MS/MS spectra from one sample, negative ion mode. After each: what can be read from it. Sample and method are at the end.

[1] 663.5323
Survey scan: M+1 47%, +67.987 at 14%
127.0511 (27, C5H7N2O2-), 145.0620 (34, C5H9N2O3-), 281.2485 (19, C18H33O2-), 283.2640 (10, C18H35O2-), 311.2228 (36, C18H31O4-), 337.2846 (10, C20H37N2O2-), 355.2958 (7, C20H39N2O3-), 381.2760 (7, C21H37N2O4-), 536.8115 (7), 663.5319 (100, C39H71N2O6- precursor)
ID: Ion C39H71N2O6-, likely [M-H]- of C39H72N2O6; structure open. Class: Carboxylic acids and derivatives. Retention 10.1 min. Collision energy 30.
Possible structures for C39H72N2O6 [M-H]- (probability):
CCCCCCCCC=CCCCCCCCC(=O)OC(CCCCCCCC)CCCCCCC(=O)NC(CCC(N)=O)C(=O)O (in silico): 7%
CCCCCCCCC=CCCCCCCCC(=O)OCCCCCCCCCCCCCCCC(=O)NC(CCC(N)=O)C(=O)O (in silico): 5%
CCCCCCCCC=CCCCCCCCC(=O)OC(CCCCCCCCC)CCCCCC(=O)NC(CCC(N)=O)C(=O)O (in silico): 4%
something else: 84%

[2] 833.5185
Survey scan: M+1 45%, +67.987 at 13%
152.9957 (17, C3H6O5P-), 223.0014 (18, C6H8O7P-), 241.0119 (62, C6H10O8P-), 255.2330 (72, C16H31O2-), 279.2330 (78, C18H31O2-), 297.0379 (12, C9H14O9P-), 391.2254 (32), 553.2778 (22, C25H46O11P-), 571.2889 (7, C25H48O12P-), 833.5190 (100, C43H78O13P- precursor)
ID: phosphatidylinositol; PI 16:0_18:2; C43H79O13P; [M-H]-. Retention 10.1 min. Collision energy 30.

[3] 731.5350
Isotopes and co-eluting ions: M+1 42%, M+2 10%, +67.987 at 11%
168.0430 (27, C4H11NO4P-), 219.9357 (3), 248.9066 (3), 283.9100 (3), 287.0966 (3), 333.8588 (3), 352.0387 (3), 663.5313 (9), 671.5142 (100, C37H72N2O6P- (C2H4O2 lost)), 679.9938 (3)
ID: Fragments are those of a sphingomyelin. Mass fits SM 33:2;O2, C38H75N2O6P, as [M+HCOO]-. Sum composition; the individual chains are not resolved. Retention 10.2 min. Collision energy 30.

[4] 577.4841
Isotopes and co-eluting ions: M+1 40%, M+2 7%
171.1026 (8, C9H15O3-), 195.1390 (2), 277.2175 (16, C18H29O2-), 279.2332 (5, C18H31O2-), 281.2487 (100, C18H33O2-), 295.2278 (71, C18H31O3-), 297.2435 (5, C18H33O3-), 313.2386 (14, C18H33O4-), 577.4833 (3, C36H65O5- precursor)
ID: Composition C36H65O5-; not identified further. Retention 10.2 min. Collision energy 30.

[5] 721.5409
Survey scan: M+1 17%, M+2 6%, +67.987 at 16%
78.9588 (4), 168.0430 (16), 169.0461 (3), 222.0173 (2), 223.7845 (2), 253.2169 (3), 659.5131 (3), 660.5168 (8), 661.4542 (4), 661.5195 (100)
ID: Not annotated. Retention 10.1 min. Collision energy 30.

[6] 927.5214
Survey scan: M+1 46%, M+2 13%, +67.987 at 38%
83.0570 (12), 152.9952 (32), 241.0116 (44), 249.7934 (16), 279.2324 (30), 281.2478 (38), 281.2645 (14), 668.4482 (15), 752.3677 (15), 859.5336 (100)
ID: Lipid PI 36:3 (C45H81O13P, [M-H+HCOONa]-); chains and positions are not fixed. This ion alone may not settle the call. Retention 10.0 min. Collision energy 30.

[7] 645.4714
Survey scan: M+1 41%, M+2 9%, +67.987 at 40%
140.0115 (6), 171.1023 (6, C9H15O3-), 277.1224 (8), 277.2173 (10, C18H29O2-), 281.2486 (100, C18H33O2-), 295.2278 (97, C18H31O3-), 297.2437 (8, C18H33O3-), 313.2390 (11, C18H33O4-), 577.4844 (14), 599.4663 (24, C36H64NaO5- (CH2O2 lost))
ID: Composition C37H66NaO7-; not identified further. Class: Fatty Acyls. This ion alone may not settle the call. Retention 10.2 min. Collision energy 30.

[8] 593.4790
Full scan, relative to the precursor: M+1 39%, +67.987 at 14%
171.1024 (20, C9H15O3-), 255.2334 (5, C16H31O2-), 281.2484 (55, C18H33O2-), 283.2654 (8, C18H35O2-), 291.1969 (8, C18H27O3-), 293.2116 (9, C18H29O3-), 309.2080 (6, C18H29O4-), 311.2227 (100, C18H31O4-), 329.2338 (9, C18H33O5-), 593.4797 (5, C36H65O6- precursor)
ID: Composition C36H65O6-; not identified further. Class: Fatty Acyls. Retention 10.0 min. Collision energy 30.

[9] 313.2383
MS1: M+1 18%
75.0083 (18, C2H3O3-), 129.0919 (16, C7H13O2- (C11H20O2 lost)), 155.1074 (8, C9H15O2- (C9H18O2 lost)), 171.1023 (18, C9H15O3- (C9H18O lost)), 183.1388 (38, C11H19O2- (C7H14O2 lost)), 201.1133 (59, C10H17O4- (C8H16 lost)), 255.2330 (21, C16H31O2- (C2H2O2 lost)), 277.2173 (9, C18H29O2- (2 H2O lost)), 295.2275 (20, C18H31O3- (H2O lost)), 313.2387 (100, C18H33O4- precursor)
ID: Composition C18H33O4-; not identified further. Class: Fatty Acyls. Retention 10.1 min. Collision energy 30.

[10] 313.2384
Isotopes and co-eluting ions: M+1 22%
75.0085 (16, C2H3O3-), 129.0919 (18, C7H13O2- (C11H20O2 lost)), 171.1024 (16, C9H15O3- (C9H18O lost)), 183.1390 (38, C11H19O2- (C7H14O2 lost)), 201.1131 (52, C10H17O4- (C8H16 lost)), 255.2331 (19, C16H31O2- (C2H2O2 lost)), 277.2178 (11, C18H29O2- (2 H2O lost)), 287.0254 (7), 295.2274 (19, C18H31O3- (H2O lost)), 313.2385 (100, C18H33O4- precursor)
ID: Composition C18H33O4-; not identified further. Class: Fatty Acyls. Retention 10.0 min. Collision energy 30.

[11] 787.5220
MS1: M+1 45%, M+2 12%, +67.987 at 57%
112.9854 (100, C2H2NaO4-), 121.0483 (2), 172.9882 (2), 239.2012 (3), 253.2177 (7, C16H29O2-), 308.7516 (2), 406.0057 (2), 419.4222 (2), 659.5123 (22), 719.4893 (5)
ID: Composition C39H77N2NaO10P-; not identified further. This ion alone may not settle the call. Retention 10.0 min. Collision energy 30.

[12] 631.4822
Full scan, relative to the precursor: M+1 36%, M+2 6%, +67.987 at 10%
78.9589 (9, O3P-), 140.0116 (48, C2H7NO4P-), 311.2227 (1), 631.4821 (100, C34H68N2O6P- precursor)
ID: Lipid PE-Cer 32:1;O2 (C34H69N2O6P, [M-H]-); chains and positions are not fixed. Retention 9.9 min. Collision energy 30.

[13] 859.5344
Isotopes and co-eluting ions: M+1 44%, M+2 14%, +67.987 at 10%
152.9956 (19, C3H6O5P-), 223.0012 (17, C6H8O7P-), 241.0118 (64, C6H10O8P-), 279.2328 (92, C18H31O2-), 281.2485 (90, C18H33O2-), 415.2268 (15), 417.2416 (15), 577.2788 (17, C27H46O11P-), 579.2935 (23, C27H48O11P-), 859.5347 (100, C45H80O13P- precursor)
ID: Fragments are those of a phosphatidylinositol. Mass fits PI 18:1_18:2, C45H81O13P, as [M-H]-. Retention 10.0 min. Collision energy 30.

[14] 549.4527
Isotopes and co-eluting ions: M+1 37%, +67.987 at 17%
255.2330 (100, C16H31O2-), 267.1964 (18, C16H27O3-), 275.2020 (14, C18H27O2-), 281.2476 (27, C18H33O2-), 293.2123 (74, C18H29O3-), 311.2227 (11, C18H31O4-), 343.7784 (7), 406.6526 (6), 437.4886 (6), 549.4526 (8, C34H61O5- precursor)
ID: Composition C34H61O5-; not identified further. Retention 10.1 min. Collision energy 30.

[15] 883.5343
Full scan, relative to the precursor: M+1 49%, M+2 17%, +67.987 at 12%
152.9953 (26, C3H6O5P-), 241.0118 (71, C6H10O8P-), 257.2280 (16, C19H29-), 279.2324 (14, C18H31O2-), 283.2640 (100, C18H35O2-), 301.2169 (50, C20H29O2-), 419.2574 (31), 581.3117 (29, C27H50O11P-), 599.3210 (15, C27H52O12P-), 883.5330 (82, C47H80O13P- precursor)
ID: Head-group and chain ions give phosphatidylinositol: PI 18:0_20:5, C47H81O13P, [M-H]-. Retention 10.2 min. Collision energy 30.

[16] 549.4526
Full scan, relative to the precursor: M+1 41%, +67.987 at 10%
255.2330 (100, C16H31O2-), 262.1894 (5), 267.1965 (30, C16H27O3-), 275.2011 (13, C18H27O2-), 281.2484 (32, C18H33O2-), 288.7502 (5), 293.2123 (60, C18H29O3-), 311.2217 (6, C18H31O4-), 525.6823 (5), 549.4513 (7, C34H61O5- precursor)
ID: Composition C34H61O5-; not identified further. Retention 9.9 min. Collision energy 30.

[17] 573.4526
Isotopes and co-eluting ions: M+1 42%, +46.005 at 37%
171.1022 (8, C9H15O3-), 195.1020 (4), 222.9641 (3), 275.2019 (5, C18H27O2-), 279.2328 (100, C18H31O2-), 281.2479 (6, C18H33O2-), 291.1968 (10, C18H27O3-), 293.2127 (23, C18H29O3-), 311.2227 (25, C18H31O4-), 573.4549 (4, C36H61O5- precursor)
ID: Composition C36H61O5-; not identified further. Class: Fatty Acyls. Retention 10.1 min. Collision energy 30.

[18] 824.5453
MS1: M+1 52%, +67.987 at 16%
168.0429 (3), 277.2174 (76, C18H29O2-), 279.2329 (100, C18H31O2-), 502.2945 (3), 504.3094 (3), 764.5251 (7, C43H75NO8P- (C2H4O2 lost))
ID: Fragments are those of a phosphatidylcholine. Mass fits PC 18:2_18:3, C44H78NO8P, as [M+HCOO]-. Retention 10.2 min. Collision energy 30.

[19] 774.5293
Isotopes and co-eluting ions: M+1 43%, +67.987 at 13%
168.0426 (4, C4H11NO4P-), 224.0695 (2), 225.1858 (3), 227.2016 (90, C14H27O2-), 253.2173 (61, C16H29O2-), 279.2329 (100, C18H31O2-), 452.2757 (4), 478.2924 (3), 504.3100 (4), 714.5071 (10, C39H73NO8P- (C2H4O2 lost))
ID: Fragments are those of a phosphatidylcholine. Mass fits PC 32:2, C40H76NO8P, as [M+HCOO]-. Retention 10.2 min. Collision energy 30.

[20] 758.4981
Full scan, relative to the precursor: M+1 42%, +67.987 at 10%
89.0243 (22, C3H5O3-), 101.0243 (16, C4H5O3-), 119.0349 (17, C4H7O4-), 152.9957 (43, C3H6O5P-), 255.2329 (100, C16H31O2-), 279.2329 (41, C18H31O2-), 281.2484 (48, C18H33O2-), 391.2254 (35), 532.4730 (31, C34H62NO3-), 671.4660 (16, C37H68O8P- (C3H5NO2 lost))
ID: PS 34:2, C40H74NO10P, [M-H]-; phosphatidylserine by its class-specific fragments. Sum composition; the individual chains are not resolved. Retention 10.1 min. Collision energy 30.

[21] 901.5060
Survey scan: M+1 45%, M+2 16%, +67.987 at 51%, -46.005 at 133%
241.0121 (30), 255.2329 (32, C16H31O2-), 279.2327 (32, C18H31O2-), 297.0385 (8), 391.2244 (34), 409.4528 (8), 491.9356 (8), 553.2777 (17), 774.4049 (8), 833.5182 (100)
ID: Composition C44H79NaO15P-; not identified further. This ion alone may not settle the call. Retention 10.0 min. Collision energy 30.

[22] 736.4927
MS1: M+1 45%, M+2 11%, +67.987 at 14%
140.0117 (4, C2H7NO4P-), 196.0378 (3), 277.2173 (100, C18H29O2-), 279.2328 (98, C18H31O2-), 476.2782 (3)
ID: Head-group and chain ions give phosphatidylethanolamine: PE 18:2_18:3, C41H72NO8P, [M-H]-. Retention 9.9 min. Collision energy 30.

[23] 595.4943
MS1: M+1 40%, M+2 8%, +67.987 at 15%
171.1025 (9, C9H15O3-), 211.1344 (7, C12H19O3-), 255.2331 (2), 281.2486 (3), 283.2643 (46, C18H35O2-), 293.2122 (14, C18H29O3-), 311.2228 (100, C18H31O4-), 313.2387 (9, C18H33O4-), 329.2333 (5, C18H33O5-), 595.4944 (6, C36H67O6- precursor)
ID: Composition C36H67O6-; not identified further. Class: Fatty Acyls. Retention 10.1 min. Collision energy 30.

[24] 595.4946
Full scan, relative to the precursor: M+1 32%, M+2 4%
171.1024 (8, C9H15O3-), 197.1182 (4), 211.1338 (8, C12H19O3-), 255.2329 (5, C16H31O2-), 283.2643 (46, C18H35O2-), 293.2119 (15, C18H29O3-), 311.2228 (100, C18H31O4-), 313.2382 (6, C18H33O4-), 329.2330 (7, C18H33O5-), 595.4966 (5, C36H67O6- precursor)
ID: Composition C36H67O6-; not identified further. Retention 10.2 min. Collision energy 30.

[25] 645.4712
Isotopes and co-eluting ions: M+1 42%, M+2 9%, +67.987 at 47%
148.8221 (12), 148.8298 (23), 148.8387 (17), 279.2330 (17, C18H31O2-), 281.2485 (100, C18H33O2-), 295.2280 (96, C18H31O3-), 297.2430 (11), 313.2386 (18, C18H33O4-), 577.4836 (15), 599.4677 (24, C36H64NaO5- (CH2O2 lost))
ID: Composition C37H66NaO7-; not identified further. This ion alone may not settle the call. Retention 10.1 min. Collision energy 30.

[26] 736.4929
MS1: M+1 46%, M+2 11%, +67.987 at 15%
140.0113 (5, C2H7NO4P-), 196.0378 (3), 277.2172 (96, C18H29O2-), 279.2329 (100, C18H31O2-), 281.2493 (2)
ID: phosphatidylethanolamine; PE 18:2_18:3; C41H72NO8P; [M-H]-. Retention 10.2 min. Collision energy 30.

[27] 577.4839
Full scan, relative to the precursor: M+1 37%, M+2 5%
195.1390 (8, C12H19O2-), 277.2173 (9, C18H29O2-), 279.2331 (23, C18H31O2-), 281.2487 (100, C18H33O2-), 295.2279 (53, C18H31O3-), 297.2436 (22, C18H33O3-), 313.2388 (9, C18H33O4-), 315.2536 (3), 577.4832 (6, C36H65O5- precursor)
ID: Composition C36H65O5-; not identified further. Class: Fatty Acyls. Retention 9.9 min. Collision energy 30.

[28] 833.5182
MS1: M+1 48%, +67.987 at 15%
152.9956 (20, C3H6O5P-), 223.0011 (15, C6H8O7P-), 241.0118 (58, C6H10O8P-), 255.2330 (74, C16H31O2-), 279.2329 (72, C18H31O2-), 297.0378 (12, C9H14O9P-), 391.2256 (29), 553.2791 (24, C25H46O11P-), 577.2767 (7, C27H46O11P-), 833.5187 (100, C43H78O13P- precursor)
ID: phosphatidylinositol; PI 16:0_18:2; C43H79O13P; [M-H]-. Retention 10.0 min. Collision energy 30.

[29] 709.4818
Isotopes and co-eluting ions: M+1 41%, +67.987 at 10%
277.2176 (3, C18H29O2-), 279.2329 (100, C18H31O2-), 447.2528 (2, C22H40O7P-), 659.5131 (2)
ID: [M-H]- of *OCC(COP(=O)(O)OC)O* with * = 2 chains, 36:4 in total, C40H71O8P; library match, given at the level the spectrum supports. Retention 10.2 min. Collision energy 30.

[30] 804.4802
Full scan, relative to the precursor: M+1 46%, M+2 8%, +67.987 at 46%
108.9342 (3), 129.9757 (3), 255.2334 (3), 277.2173 (100, C18H29O2-), 279.2329 (90, C18H31O2-), 281.2487 (4, C18H33O2-), 474.2615 (4), 476.2783 (6), 612.4865 (3), 736.4910 (8)
ID: Lipid PE 36:5 (C41H72NO8P, [M-H+HCOONa]-); chains and positions are not fixed. This ion alone may not settle the call. Retention 10.0 min. Collision energy 30.

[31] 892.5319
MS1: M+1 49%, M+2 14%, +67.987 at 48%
112.9855 (100, C2H2NaO4-), 279.2342 (4), 284.3062 (4), 295.1706 (3), 485.1494 (3), 485.6763 (4), 525.2861 (4), 636.0166 (4), 680.9890 (3)
ID: Composition C46H80NNaO12P-; not identified further. This ion alone may not settle the call. Retention 10.1 min. Collision energy 30.

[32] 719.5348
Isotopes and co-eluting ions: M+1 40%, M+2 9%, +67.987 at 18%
78.9590 (4), 168.0430 (20, C4H11NO4P-), 253.2172 (7, C16H29O2-), 659.5137 (100, C36H72N2O6P- (C2H4O2 lost))
ID: Level 3: SM 32:1;O2 | C37H75N2O6P | [M+HCOO]-. Retention 10.2 min. Collision energy 30.

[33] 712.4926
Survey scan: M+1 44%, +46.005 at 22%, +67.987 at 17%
140.0119 (4), 196.0383 (2), 253.2173 (100, C16H29O2-), 279.2330 (89, C18H31O2-), 450.2633 (3), 712.4921 (2, C39H71NO8P- precursor)
ID: Head-group and chain ions give phosphatidylethanolamine: PE 16:1_18:2, C39H72NO8P, [M-H]-. Double-bond positions are not determined. Retention 10.2 min. Collision energy 30.

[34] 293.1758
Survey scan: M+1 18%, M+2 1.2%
192.1152 (5), 220.1469 (43, C14H20O2-•), 221.1546 (100, C14H21O2- (C3H4O2 lost)), 236.1054 (58, C13H16O4-•)
ID: Level 4: C17H25O4-. Retention 10.0 min. Collision energy 30.

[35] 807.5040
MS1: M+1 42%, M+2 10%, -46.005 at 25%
148.8208 (26), 148.8322 (100), 148.8383 (28), 148.8441 (38), 148.8556 (23), 241.0121 (29, C6H10O8P-), 253.2174 (53, C16H29O2-), 255.2324 (59, C16H31O2-), 553.2778 (23, C25H46O11P-), 807.5035 (79, C41H76O13P- precursor)
ID: Lipid: PI 16:0_16:1 (C41H77O13P, [M-H]-). Chain lengths come from the fragments; sn-positions and double-bond positions are open. Retention 10.0 min. Collision energy 30.

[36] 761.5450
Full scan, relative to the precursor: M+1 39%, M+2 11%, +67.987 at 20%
77.9464 (3), 78.9588 (11, O3P-), 122.9848 (2), 168.0430 (61, C4H11NO4P-), 701.5240 (100, C38H74N2O7P- (C2H4O2 lost))
ID: Ion C40H78N2O9P-, likely [M+HCOO]- of C39H77N2O7P; structure open. Class: Sphingolipids. Retention 10.0 min. Collision energy 30.

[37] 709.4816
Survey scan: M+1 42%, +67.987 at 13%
277.2175 (3, C18H29O2-), 279.2329 (100, C18H31O2-), 447.2517 (2, C22H40O7P-), 659.5150 (5)
ID: *OCC(COP(=O)(O)OC)O* with * = 2 chains, 36:4 in total, C40H71O8P, [M-H]- (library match). Only the total of carbons and double bonds is known. Retention 10.1 min. Collision energy 30.

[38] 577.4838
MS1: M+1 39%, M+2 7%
195.1390 (8, C12H19O2-), 277.2174 (9, C18H29O2-), 279.2331 (7, C18H31O2-), 281.2486 (100, C18H33O2-), 295.2278 (74, C18H31O3-), 297.2435 (8, C18H33O3-), 313.2385 (14, C18H33O4-), 577.4828 (3, C36H65O5- precursor)
ID: Composition C36H65O5-; not identified further. Retention 10.1 min. Collision energy 30.

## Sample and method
Organism: Helicoverpa armigera
Acquired on: Thermo Fusion Tribrid Orbitrap
This injection: medium: artificial diet; time: late response (48 h); method: negative mode; material: whole larvae; treatment: artificial diet (control); chromatography: Reversed phase; ACQUITY UPLC HSS T3 (100 x 2.1mm,1.8um)
Title: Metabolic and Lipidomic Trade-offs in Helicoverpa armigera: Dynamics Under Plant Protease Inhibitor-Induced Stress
